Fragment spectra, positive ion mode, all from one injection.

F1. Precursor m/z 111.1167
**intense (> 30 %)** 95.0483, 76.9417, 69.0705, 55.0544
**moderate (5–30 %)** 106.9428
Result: The ion is C8H15+. Retention 14.1 min.
Peak assignments: m/z 69.0705 C5H9+ loss of C3H6; m/z 55.0544 C4H7+ loss of C4H8

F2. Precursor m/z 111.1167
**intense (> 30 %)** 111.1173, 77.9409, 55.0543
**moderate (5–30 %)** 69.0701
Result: The ion is C8H15+. Retention 14.1 min.
Peak assignments: m/z 111.1173 C8H15+ precursor; m/z 69.0701 C5H9+ loss of C3H6; m/z 55.0543 C4H7+ loss of C4H8

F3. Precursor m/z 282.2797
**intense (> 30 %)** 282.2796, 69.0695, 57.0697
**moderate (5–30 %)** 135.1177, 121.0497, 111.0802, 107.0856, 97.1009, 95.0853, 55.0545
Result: The ion is C18H36NO+. Class: Fatty Acyls. Retention 15.4 min.
Peak assignments: m/z 282.2796 C18H36NO+ precursor; m/z 135.1177 C10H15+ loss of C8H21NO; m/z 111.0802 C7H11O+ loss of C11H25N; m/z 107.0856 C8H11+ loss of C10H25NO; m/z 97.1009 C7H13+ loss of C11H23NO; m/z 95.0853 C7H11+ loss of C11H25NO; m/z 69.0695 C5H9+; m/z 57.0697 C4H9+; m/z 55.0545 C4H7+

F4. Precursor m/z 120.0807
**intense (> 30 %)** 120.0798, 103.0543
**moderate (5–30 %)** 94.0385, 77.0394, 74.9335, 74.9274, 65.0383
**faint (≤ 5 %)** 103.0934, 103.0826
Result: The ion is C8H10N+. Retention 4.2 min.
Peak assignments: m/z 120.0798 C8H10N+ precursor; m/z 103.0543 C8H7+ loss of NH3; m/z 77.0394 C6H5+ loss of C2H5N; m/z 65.0383 C5H5+ loss of C3H5N

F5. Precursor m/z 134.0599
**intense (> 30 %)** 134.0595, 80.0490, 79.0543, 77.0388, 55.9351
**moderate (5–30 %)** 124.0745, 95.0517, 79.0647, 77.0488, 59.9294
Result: The ion is C8H8NO+. Possibly formed in the source. Retention 10.0 min.
Peak assignments: m/z 134.0595 C8H8NO+ precursor; m/z 80.0490 C5H6N+ loss of C3H2O; m/z 79.0543 C6H7+ loss of C2HNO; m/z 77.0388 C6H5+ loss of C2H3NO

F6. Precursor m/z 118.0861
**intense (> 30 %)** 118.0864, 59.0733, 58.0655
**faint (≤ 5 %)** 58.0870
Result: The ion is C5H12NO2+. Class: Carboxylic acids and derivatives. Retention 0.6 min.
Peak assignments: m/z 118.0864 C5H12NO2+ precursor; m/z 58.0655 C3H8N+ loss of C2H4O2

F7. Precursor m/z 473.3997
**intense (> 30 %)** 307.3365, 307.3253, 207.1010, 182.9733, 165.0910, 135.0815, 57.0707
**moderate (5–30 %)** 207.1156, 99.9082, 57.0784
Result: [M+H]+ of C31H52O3: alpha-TOCHOPHERYL ACETATE, CC(=O)Oc1c(C)c(C)c2c(c1C)CCC(C)(CCCC(C)CCCC(C)CCCC(C)C)O2, or an isomer much like it. Class: Prenol lipids. Retention 0.4 min.
Possible structures for C31H52O3 [M+H]+ (probability): alpha-TOCHOPHERYL ACETATE, CC(=O)Oc1c(C)c(C)c2c(c1C)CCC(C)(CCCC(C)CCCC(C)CCCC(C)C)O2, p=0.44; COc1cc(CC=C(C)CCCC(C)CCCC(C)CCCC(C)C)c(OC(C)=O)c(C)c1C, p=0.03; something else, p=0.53
Peak assignments: m/z 307.3365 C22H43+ loss of C9H10O3; m/z 207.1156 C16H15+; m/z 207.1010 C12H15O3+; m/z 165.0910 C10H13O2+; m/z 57.0707 C4H9+

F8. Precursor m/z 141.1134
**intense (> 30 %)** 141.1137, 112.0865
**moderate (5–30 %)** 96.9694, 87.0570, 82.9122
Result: C6H13N4+; most likely C6H12N4 as [M+H]+. No structure assigned. Retention 12.8 min.
Possible structures for C6H12N4 [M+H]+ (probability): Methenamine, C1N2CN3CN1CN(C2)C3, p=0.32; something else, p=0.68
Peak assignments: m/z 141.1137 C6H13N4+ precursor; m/z 112.0865 C5H10N3+ loss of CH3N

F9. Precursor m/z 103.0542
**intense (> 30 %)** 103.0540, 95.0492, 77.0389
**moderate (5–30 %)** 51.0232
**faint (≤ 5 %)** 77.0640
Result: The ion is C8H7+. Retention 1.4 min.
Peak assignments: m/z 103.0540 C8H7+ precursor; m/z 77.0389 C6H5+ loss of C2H2; m/z 51.0232 C4H3+ loss of C4H4

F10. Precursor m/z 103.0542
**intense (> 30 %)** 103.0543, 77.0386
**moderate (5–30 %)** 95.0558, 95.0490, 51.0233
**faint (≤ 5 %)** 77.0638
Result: The ion is C8H7+. Retention 1.5 min.
Peak assignments: m/z 103.0543 C8H7+ precursor; m/z 77.0386 C6H5+ loss of C2H2; m/z 51.0233 C4H3+ loss of C4H4

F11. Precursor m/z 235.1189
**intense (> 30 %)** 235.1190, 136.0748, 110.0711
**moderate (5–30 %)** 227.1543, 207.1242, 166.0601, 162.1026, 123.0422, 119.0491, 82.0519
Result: [M+H]+ of C11H14N4O2: Cyclo(his-pro), O=C1C(Cc2cnc[nH]2)N=C(O)C2CCCN12. Class: Carboxylic acids and derivatives. Retention 0.8 min.
Possible structures for C11H14N4O2 [M+H]+ (probability): Cyclo(his-pro), O=C1C(Cc2cnc[nH]2)N=C(O)C2CCCN12, p=0.93; something else, p=0.07
Peak assignments: m/z 235.1190 C11H15N4O2+ precursor; m/z 207.1242 C10H15N4O+ loss of CO; m/z 166.0601 C7H8N3O2+ loss of C4H7N; m/z 162.1026 C9H12N3+ loss of C2H3NO2; m/z 136.0748 C8H10NO+ loss of C3H5N3O; m/z 123.0422 C5H5N3O+•; m/z 119.0491 C8H7O+ loss of C3H8N4O; m/z 110.0711 C5H8N3+ histidine immonium

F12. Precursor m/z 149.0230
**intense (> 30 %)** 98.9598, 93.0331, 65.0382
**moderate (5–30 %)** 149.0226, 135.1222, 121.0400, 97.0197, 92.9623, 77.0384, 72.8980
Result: The ion is C8H5O3+. Retention 13.8 min.
Peak assignments: m/z 149.0226 C8H5O3+ precursor; m/z 93.0331 C6H5O+ loss of C2O2; m/z 77.0384 C6H5+ loss of C2O3; m/z 65.0382 C5H5+ loss of C3O3

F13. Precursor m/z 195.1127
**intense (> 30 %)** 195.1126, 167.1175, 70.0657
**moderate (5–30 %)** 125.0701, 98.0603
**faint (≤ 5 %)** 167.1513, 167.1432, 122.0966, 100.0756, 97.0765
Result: The ion is C10H15N2O2+. Class: Carboxylic acids and derivatives. Retention 1.0 min.
Peak assignments: m/z 195.1126 C10H15N2O2+ precursor; m/z 167.1175 C9H15N2O+ loss of CO; m/z 125.0701 C6H9N2O+ loss of C4H6O; m/z 122.0966 C8H12N+ loss of C2H3NO2; m/z 100.0756 C5H10NO+ loss of C5H5NO; m/z 98.0603 C5H8NO+ loss of C5H7NO; m/z 97.0765 C5H9N2+ loss of C5H6O2; m/z 70.0657 C4H8N+ loss of C6H7NO2

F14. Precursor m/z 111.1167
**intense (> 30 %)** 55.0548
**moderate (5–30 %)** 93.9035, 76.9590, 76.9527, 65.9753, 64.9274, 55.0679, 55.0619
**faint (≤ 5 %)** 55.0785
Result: The ion is C8H15+. Retention 14.3 min.
Peak assignments: m/z 55.0548 C4H7+ loss of C4H8

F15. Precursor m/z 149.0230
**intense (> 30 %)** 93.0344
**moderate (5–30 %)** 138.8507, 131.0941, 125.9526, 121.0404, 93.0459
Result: The ion is C8H5O3+. Retention 9.4 min.
Peak assignments: m/z 93.0344 C6H5O+ loss of C2O2

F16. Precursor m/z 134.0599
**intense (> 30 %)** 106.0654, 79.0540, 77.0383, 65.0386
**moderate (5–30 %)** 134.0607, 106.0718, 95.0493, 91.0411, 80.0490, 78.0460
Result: The ion is C8H8NO+. Retention 9.9 min.
Peak assignments: m/z 134.0607 C8H8NO+ precursor; m/z 106.0654 C7H8N+ loss of CO; m/z 95.0493 C6H7O+ loss of C2HN; m/z 80.0490 C5H6N+ loss of C3H2O; m/z 79.0540 C6H7+ loss of C2HNO; m/z 78.0460 C6H6+•; m/z 77.0383 C6H5+ loss of C2H3NO; m/z 65.0386 C5H5+ loss of C3H3NO

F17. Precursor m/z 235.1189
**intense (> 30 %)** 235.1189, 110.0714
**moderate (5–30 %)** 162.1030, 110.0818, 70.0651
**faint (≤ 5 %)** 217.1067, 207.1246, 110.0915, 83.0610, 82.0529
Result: Putatively Cyclo(his-pro) (C11H14N4O2, [M+H]+): O=C1NC(Cc2cnc[nH]2)C(=O)N2CCCC12 Regioisomers cannot be ruled out by MS2. Belongs to Organic acids and derivatives / Carboxylic acids and derivatives. Retention 0.8 min.
Peak assignments: m/z 235.1189 C11H15N4O2+ precursor; m/z 207.1246 C10H15N4O+ loss of CO; m/z 162.1030 C9H12N3+ loss of C2H3NO2; m/z 110.0714 C5H8N3+ loss of C6H7NO2; m/z 70.0651 C4H8N+ loss of C7H7N3O2

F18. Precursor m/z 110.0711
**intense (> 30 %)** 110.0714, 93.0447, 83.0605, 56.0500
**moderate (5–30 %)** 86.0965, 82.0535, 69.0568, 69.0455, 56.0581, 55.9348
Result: The ion is C5H8N3+. Retention 1.1 min.
Peak assignments: m/z 110.0714 C5H8N3+ precursor; m/z 93.0447 C5H5N2+ loss of NH3; m/z 83.0605 C4H7N2+ loss of HCN; m/z 69.0455 C3H5N2+ loss of C2H3N; m/z 56.0500 C3H6N+ loss of C2H2N2

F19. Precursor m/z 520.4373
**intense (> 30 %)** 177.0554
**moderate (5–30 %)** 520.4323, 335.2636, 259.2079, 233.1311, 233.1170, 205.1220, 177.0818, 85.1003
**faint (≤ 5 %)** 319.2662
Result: The ion is C32H58NO4+. Class: Cinnamic acids and derivatives. Retention 16.2 min.
Possible structures for C32H54O4 [M+NH4]+ (probability): Docosyl trans-ferulate, CCCCCCCCCCCCCCCCCCCCCCOC(=O)C=Cc1ccc(O)c(OC)c1, p=0.19; something else, p=0.81
Peak assignments: m/z 520.4323 C32H58NO4+ precursor; m/z 233.1311 C18H17+; m/z 233.1170 C14H17O3+; m/z 205.1220 C13H17O2+; m/z 177.0554 C10H9O3+; m/z 85.1003 C6H13+

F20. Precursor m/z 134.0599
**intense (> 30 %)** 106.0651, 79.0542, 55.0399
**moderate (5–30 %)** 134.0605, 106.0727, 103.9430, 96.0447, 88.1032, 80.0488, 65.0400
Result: The ion is C8H8NO+. Possibly formed in the source. Retention 10.1 min.
Peak assignments: m/z 134.0605 C8H8NO+ precursor; m/z 106.0651 C7H8N+ loss of CO; m/z 96.0447 C5H6NO+ loss of C3H2; m/z 80.0488 C5H6N+ loss of C3H2O; m/z 79.0542 C6H7+ loss of C2HNO

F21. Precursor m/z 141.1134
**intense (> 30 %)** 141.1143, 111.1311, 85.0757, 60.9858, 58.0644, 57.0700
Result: C6H13N4+; most likely C6H12N4 as [M+H]+. No structure assigned. Retention 12.3 min.
Possible structures for C6H12N4 [M+H]+ (probability): Methenamine, C1N2CN3CN1CN(C2)C3, p=0.32; something else, p=0.68
Peak assignments: m/z 141.1143 C6H13N4+ precursor; m/z 85.0757 C4H9N2+ loss of C2H4N2; m/z 58.0644 C3H8N+ loss of C3H5N3; m/z 57.0700 C4H9+ loss of C2H4N4

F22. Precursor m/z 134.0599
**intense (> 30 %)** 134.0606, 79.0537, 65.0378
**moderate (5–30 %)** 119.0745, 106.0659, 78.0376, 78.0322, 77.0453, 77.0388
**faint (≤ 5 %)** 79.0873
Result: The ion is C8H8NO+. Retention 9.9 min.
Peak assignments: m/z 134.0606 C8H8NO+ precursor; m/z 106.0659 C7H8N+ loss of CO; m/z 79.0537 C6H7+ loss of C2HNO; m/z 77.0388 C6H5+ loss of C2H3NO; m/z 65.0378 C5H5+ loss of C3H3NO

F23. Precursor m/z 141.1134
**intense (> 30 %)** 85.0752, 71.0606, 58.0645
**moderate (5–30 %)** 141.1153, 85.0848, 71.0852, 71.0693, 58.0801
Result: The ion is C6H13N4+. Retention 15.5 min.
Peak assignments: m/z 85.0752 C4H9N2+ loss of C2H4N2; m/z 71.0606 C3H7N2+ loss of C3H6N2; m/z 58.0645 C3H8N+ loss of C3H5N3

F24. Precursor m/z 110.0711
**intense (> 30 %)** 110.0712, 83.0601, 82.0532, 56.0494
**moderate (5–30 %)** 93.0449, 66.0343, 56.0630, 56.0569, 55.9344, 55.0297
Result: The ion is C5H8N3+. Possibly formed in the source. Retention 0.7 min.
Peak assignments: m/z 110.0712 C5H8N3+ precursor; m/z 93.0449 C5H5N2+ loss of NH3; m/z 83.0601 C4H7N2+ loss of HCN; m/z 66.0343 C4H4N+ loss of CH4N2; m/z 56.0494 C3H6N+ loss of C2H2N2; m/z 55.0297 C2H3N2+ loss of C3H5N

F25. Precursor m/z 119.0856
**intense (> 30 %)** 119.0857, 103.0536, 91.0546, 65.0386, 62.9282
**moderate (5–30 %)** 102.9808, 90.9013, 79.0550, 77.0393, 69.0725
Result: The ion is C9H11+. Retention 10.7 min.
Peak assignments: m/z 119.0857 C9H11+ precursor; m/z 103.0536 C8H7+ loss of CH4; m/z 91.0546 C7H7+ loss of C2H4; m/z 79.0550 C6H7+ loss of C3H4; m/z 77.0393 C6H5+ loss of C3H6; m/z 65.0386 C5H5+ loss of C4H6

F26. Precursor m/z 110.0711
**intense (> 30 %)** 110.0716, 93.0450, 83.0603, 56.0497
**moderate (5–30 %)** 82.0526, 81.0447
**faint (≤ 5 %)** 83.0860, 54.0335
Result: The ion is C5H8N3+. Possibly formed in the source. Retention 0.8 min.
Peak assignments: m/z 110.0716 C5H8N3+ precursor; m/z 93.0450 C5H5N2+ loss of NH3; m/z 83.0603 C4H7N2+ loss of HCN; m/z 81.0447 C4H5N2+ loss of CH3N; m/z 56.0497 C3H6N+ loss of C2H2N2; m/z 54.0335 C3H4N+ loss of C2H4N2

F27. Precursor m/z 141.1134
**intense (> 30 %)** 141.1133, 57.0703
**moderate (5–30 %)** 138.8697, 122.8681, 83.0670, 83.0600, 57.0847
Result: C6H13N4+; most likely C6H12N4 as [M+H]+. No structure assigned. Retention 14.8 min.
Peak assignments: m/z 141.1133 C6H13N4+ precursor; m/z 83.0600 C4H7N2+ loss of C2H6N2; m/z 57.0703 C4H9+ loss of C2H4N4

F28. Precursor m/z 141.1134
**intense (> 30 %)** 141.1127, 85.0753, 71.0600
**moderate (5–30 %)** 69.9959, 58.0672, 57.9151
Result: The ion is C6H13N4+. Retention 14.2 min.
Peak assignments: m/z 141.1127 C6H13N4+ precursor; m/z 85.0753 C4H9N2+ loss of C2H4N2; m/z 71.0600 C3H7N2+ loss of C3H6N2

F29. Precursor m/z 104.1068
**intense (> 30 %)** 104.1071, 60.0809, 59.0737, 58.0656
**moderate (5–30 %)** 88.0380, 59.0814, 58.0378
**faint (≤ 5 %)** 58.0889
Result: The ion is C5H14NO+. Class: Organonitrogen compounds. Retention 0.7 min.
Peak assignments: m/z 104.1071 C5H14NO+ precursor; m/z 60.0809 C3H10N+ loss of C2H4O; m/z 58.0656 C3H8N+ loss of C2H6O

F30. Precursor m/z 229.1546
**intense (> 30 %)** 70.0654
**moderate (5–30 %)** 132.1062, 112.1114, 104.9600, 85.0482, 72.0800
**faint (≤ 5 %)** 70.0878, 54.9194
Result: C11H21N2O3+; most likely C11H20N2O3 as [M+H]+. No structure assigned. Class: Carboxylic acids and derivatives. Retention 4.7 min.
Possible structures for C11H20N2O3 [M+H]+ (probability): Pro-ile, CCC(C)C(NC(=O)C1CCCN1)C(=O)O, p=0.14; something else, p=0.86
Peak assignments: m/z 112.1114 C7H14N+ loss of C4H7NO3; m/z 72.0800 C4H10N+ loss of C7H11NO3; m/z 70.0654 C4H8N+ loss of C7H13NO3

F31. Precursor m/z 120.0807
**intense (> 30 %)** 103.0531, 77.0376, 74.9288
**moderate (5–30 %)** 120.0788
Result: The ion is C8H10N+. Retention 5.1 min.
Peak assignments: m/z 103.0531 C8H7+ loss of NH3; m/z 77.0376 C6H5+ loss of C2H5N

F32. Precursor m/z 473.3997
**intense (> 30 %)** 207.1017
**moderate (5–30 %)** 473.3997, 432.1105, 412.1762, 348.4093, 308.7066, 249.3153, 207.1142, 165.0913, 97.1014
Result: [M+H]+ of C31H52O3: alpha-TOCHOPHERYL ACETATE, CC(=O)Oc1c(C)c(C)c2c(c1C)CCC(C)(CCCC(C)CCCC(C)CCCC(C)C)O2, or an isomer much like it. Class: Prenol lipids. Retention 0.1 min.
Possible structures for C31H52O3 [M+H]+ (probability): alpha-TOCHOPHERYL ACETATE, CC(=O)Oc1c(C)c(C)c2c(c1C)CCC(C)(CCCC(C)CCCC(C)CCCC(C)C)O2, p=0.44; CC(=O)Oc1c(C)c(C)c2c(c1C)CC(C)(C)C(CCC(C)CCCC(C)CCCC(C)C)O2, p=0.03; something else, p=0.53
Peak assignments: m/z 473.3997 C31H53O3+ precursor; m/z 207.1017 C12H15O3+; m/z 165.0913 C10H13O2+; m/z 97.1014 C7H13+

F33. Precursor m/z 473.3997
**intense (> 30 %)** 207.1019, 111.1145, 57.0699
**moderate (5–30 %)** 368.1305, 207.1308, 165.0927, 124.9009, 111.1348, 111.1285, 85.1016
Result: [M+H]+ of C31H52O3: alpha-TOCHOPHERYL ACETATE, CC(=O)Oc1c(C)c(C)c2c(c1C)CCC(C)(CCCC(C)CCCC(C)CCCC(C)C)O2, or an isomer much like it. Class: Prenol lipids. Retention 5.4 min.
Possible structures for C31H52O3 [M+H]+ (probability): alpha-TOCHOPHERYL ACETATE, CC(=O)Oc1c(C)c(C)c2c(c1C)CCC(C)(CCCC(C)CCCC(C)CCCC(C)C)O2, p=0.44; CC(=O)Oc1c(C)c(C)c2c(c1C)CCC(C)(CCCCC(C)CCCC(C)CCC(C)C)O2, p=0.05; something else, p=0.51
Peak assignments: m/z 207.1019 C12H15O3+; m/z 85.1016 C6H13+; m/z 57.0699 C4H9+

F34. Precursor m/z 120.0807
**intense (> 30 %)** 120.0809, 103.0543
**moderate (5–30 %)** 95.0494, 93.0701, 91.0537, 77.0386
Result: The ion is C8H10N+. Retention 1.4 min.
Peak assignments: m/z 120.0809 C8H10N+ precursor; m/z 103.0543 C8H7+ loss of NH3; m/z 93.0701 C7H9+ loss of HCN; m/z 91.0537 C7H7+ loss of CH3N; m/z 77.0386 C6H5+ loss of C2H5N

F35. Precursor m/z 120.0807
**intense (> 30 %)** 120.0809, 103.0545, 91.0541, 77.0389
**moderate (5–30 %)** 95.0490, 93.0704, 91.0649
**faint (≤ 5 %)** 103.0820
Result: The ion is C8H10N+. Retention 1.5 min.
Peak assignments: m/z 120.0809 C8H10N+ precursor; m/z 103.0545 C8H7+ loss of NH3; m/z 93.0704 C7H9+ loss of HCN; m/z 91.0541 C7H7+ loss of CH3N; m/z 77.0389 C6H5+ loss of C2H5N

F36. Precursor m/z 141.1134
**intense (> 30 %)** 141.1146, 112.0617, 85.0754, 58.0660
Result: C6H13N4+; most likely C6H12N4 as [M+H]+. No structure assigned. Retention 14.8 min.
Possible structures for C6H12N4 [M+H]+ (probability): Methenamine, C1N2CN3CN1CN(C2)C3, p=0.32; CN1C(=N)NC2CNC1C2 (in silico), p=0.03; something else, p=0.65
Peak assignments: m/z 141.1146 C6H13N4+ precursor; m/z 85.0754 C4H9N2+ loss of C2H4N2; m/z 58.0660 C3H8N+ loss of C3H5N3

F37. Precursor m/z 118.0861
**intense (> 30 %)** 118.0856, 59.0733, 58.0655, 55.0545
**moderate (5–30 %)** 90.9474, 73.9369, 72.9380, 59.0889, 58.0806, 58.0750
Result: The ion is C5H12NO2+. Retention 0.7 min.
Peak assignments: m/z 118.0856 C5H12NO2+ precursor; m/z 58.0655 C3H8N+ loss of C2H4O2; m/z 55.0545 C4H7+ loss of CH5NO2

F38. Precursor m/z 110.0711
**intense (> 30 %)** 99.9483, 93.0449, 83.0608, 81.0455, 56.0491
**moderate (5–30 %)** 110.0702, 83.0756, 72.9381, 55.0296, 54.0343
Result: The ion is C5H8N3+. Possibly formed in the source. Retention 0.8 min.
Peak assignments: m/z 110.0702 C5H8N3+ precursor; m/z 93.0449 C5H5N2+ loss of NH3; m/z 83.0608 C4H7N2+ loss of HCN; m/z 81.0455 C4H5N2+ loss of CH3N; m/z 56.0491 C3H6N+ loss of C2H2N2; m/z 55.0296 C2H3N2+ loss of C3H5N; m/z 54.0343 C3H4N+ loss of C2H4N2

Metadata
Organism: Bacillus subtilis
MS platform: 6545 Q-TOF LC/MS
Preparation in this study: Culture extracts analysed by LC-MS/MS on an Agilent 6545 Q-TOF.
Strain: NCIB 3610
Study: Bacillus subtilis 3610 TTC induction preliminary results v1
Repository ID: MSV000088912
